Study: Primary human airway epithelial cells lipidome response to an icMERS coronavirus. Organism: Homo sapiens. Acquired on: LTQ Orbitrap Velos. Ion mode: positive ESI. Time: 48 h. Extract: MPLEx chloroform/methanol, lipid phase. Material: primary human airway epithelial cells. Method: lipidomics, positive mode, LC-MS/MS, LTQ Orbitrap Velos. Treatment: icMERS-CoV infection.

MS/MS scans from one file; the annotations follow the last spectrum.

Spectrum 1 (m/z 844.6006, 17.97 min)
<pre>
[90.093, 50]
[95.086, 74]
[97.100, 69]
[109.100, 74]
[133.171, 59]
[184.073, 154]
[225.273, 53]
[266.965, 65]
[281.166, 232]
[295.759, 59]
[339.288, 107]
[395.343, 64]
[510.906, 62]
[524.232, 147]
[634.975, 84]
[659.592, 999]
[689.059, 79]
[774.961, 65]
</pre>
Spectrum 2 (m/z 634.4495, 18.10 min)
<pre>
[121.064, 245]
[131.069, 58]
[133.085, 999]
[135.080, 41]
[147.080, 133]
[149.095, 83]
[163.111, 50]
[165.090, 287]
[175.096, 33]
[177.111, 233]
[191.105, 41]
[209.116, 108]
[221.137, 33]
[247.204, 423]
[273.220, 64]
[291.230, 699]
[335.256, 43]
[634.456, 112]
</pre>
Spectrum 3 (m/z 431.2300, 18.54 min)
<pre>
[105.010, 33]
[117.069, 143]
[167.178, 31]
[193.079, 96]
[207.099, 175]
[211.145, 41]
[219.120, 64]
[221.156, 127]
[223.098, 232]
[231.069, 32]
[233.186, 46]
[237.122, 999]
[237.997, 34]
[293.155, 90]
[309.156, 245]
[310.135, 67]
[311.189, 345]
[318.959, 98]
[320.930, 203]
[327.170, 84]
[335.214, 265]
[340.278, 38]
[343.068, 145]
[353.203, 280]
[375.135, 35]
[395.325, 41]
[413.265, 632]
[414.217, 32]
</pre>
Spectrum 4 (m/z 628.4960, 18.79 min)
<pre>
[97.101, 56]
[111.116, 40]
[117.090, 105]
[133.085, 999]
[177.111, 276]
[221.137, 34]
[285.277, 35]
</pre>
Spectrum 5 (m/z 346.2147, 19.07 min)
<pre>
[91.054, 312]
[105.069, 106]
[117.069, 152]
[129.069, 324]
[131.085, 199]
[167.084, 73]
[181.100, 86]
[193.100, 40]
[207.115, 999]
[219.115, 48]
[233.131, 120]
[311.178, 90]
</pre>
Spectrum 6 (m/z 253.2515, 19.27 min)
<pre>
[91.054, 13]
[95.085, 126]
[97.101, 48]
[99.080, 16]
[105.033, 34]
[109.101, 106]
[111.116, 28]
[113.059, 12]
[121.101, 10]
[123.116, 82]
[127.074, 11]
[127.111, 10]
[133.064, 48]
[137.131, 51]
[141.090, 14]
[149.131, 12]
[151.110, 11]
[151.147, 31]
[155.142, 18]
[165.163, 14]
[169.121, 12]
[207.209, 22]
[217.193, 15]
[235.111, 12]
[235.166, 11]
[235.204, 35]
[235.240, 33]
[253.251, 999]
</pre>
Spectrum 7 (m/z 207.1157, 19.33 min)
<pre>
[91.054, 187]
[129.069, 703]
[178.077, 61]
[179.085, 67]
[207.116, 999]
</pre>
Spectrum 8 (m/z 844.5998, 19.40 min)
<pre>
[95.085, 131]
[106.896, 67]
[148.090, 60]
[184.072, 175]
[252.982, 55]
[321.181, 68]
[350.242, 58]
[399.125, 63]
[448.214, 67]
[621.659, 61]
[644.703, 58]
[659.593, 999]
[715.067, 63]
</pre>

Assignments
1 (844.6006): [M+H]+ of PS 40:2, C46H86NO10P (rule-based lipid annotation). Only the total of carbons and double bonds is known.
Peaks: 659.592: C43H79O4+; 339.288: C21H39O3+; 109.100: C8H13+; 97.100: C7H13+; 95.086: C7H11+
2 (634.4495): [M+NH4]+ of C33H60O10: Nonoxynol-9, CCCCCCCCCc1ccc(OCCOCCOCCOCCOCCOCCOCCOCCOCCO)cc1, or an isomer much like it. Class: Phenol ethers.
Peaks: 634.456: precursor; 335.256: C21H35O3+; 291.230: C19H31O2+; 273.220: C19H29O+; 247.204: C17H27O+; 209.116: C12H17O3+; 191.105: C12H15O2+; 177.111: C8H17O4+; 165.090: C10H13O2+; 163.111: C11H15O+; 149.095: C10H13O+; 147.080: C10H11O+; 135.080: C9H11O+; 133.085: C6H13O3+; 131.069: C6H11O3+; 121.064: C8H9O+
Structure candidates for C33H60O10 [M+NH4]+, most likely first: 0.42 Nonoxynol-9, CCCCCCCCCc1ccc(OCCOCCOCCOCCOCCOCCOCCOCCOCCO)cc1; 0.06 CCC(C)CC(C)(CC)c1ccc(OCCOCCOCCOCCOCCOCCOCCOCCOCCO)cc1; 0.05 CCC(C)CCC(CC)c1ccc(OCCOCCOCCOCCOCCOCCOCCOCCOCCO)cc1; 0.04 CCCCCCC(C)(C)c1ccc(OCCOCCOCCOCCOCCOCCOCCOCCOCCO)cc1; 0.43 not listed
3 (431.2300): Unassigned.
4 (628.4960): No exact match. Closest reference: Polidocanol, CCCCCCCCCCCCOCCOCCOCCOCCOCCOCCOCCOCCOCCO ([M+NH4]+ 600.4681), shifted by +28.0313 (+C2H4). Formula C32H66O10, [M+NH4]+. Reads as C2H4 more (chain two carbons longer, or two methyls). The link is tentative.
Peaks: 285.277: C18H37O2+; 221.137: C10H21O5+; 177.111: C8H17O4+; 133.085: C6H13O3+; 117.090: C6H13O2+; 111.116: C8H15+; 97.101: C7H13+
5 (346.2147): Tentative composition C24H28NO+.
Peaks: 311.178: C24H23+ loss of H2O + NH3; 233.131: C18H17+; 219.115: C17H15+; 207.115: C16H15+; 193.100: C15H13+; 181.100: C14H13+; 167.084: C13H11+; 131.085: C10H11+; 129.069: C10H9+; 117.069: C9H9+; 105.069: C8H9+; 91.054: C7H7+
6 (253.2515): The ion is C17H33O+.
Peaks: 253.251: precursor; 235.240: C17H31+ loss of H2O; 207.209: C15H27+ loss of C2H6O; 165.163: C12H21+ loss of C5H12O; 155.142: C10H19O+ loss of C7H14; 151.147: C11H19+; 137.131: C10H17+; 127.111: C8H15O+; 123.116: C9H15+; 121.101: C9H13+; 111.116: C8H15+; 109.101: C8H13+; 99.080: C6H11O+; 97.101: C7H13+; 95.085: C7H11+
7 (207.1157): The ion is C16H15+.
Peaks: 207.116: precursor; 179.085: C14H11+ loss of C2H4; 129.069: C10H9+ loss of C6H6; 91.054: C7H7+
8 (844.5998): [M+H]+ of PS 40:2, C46H86NO10P (rule-based lipid annotation).
Peaks: 659.593: C43H79O4+; 350.242: C17H37NO4P+; 321.181: C15H30O5P+; 95.085: C7H11+
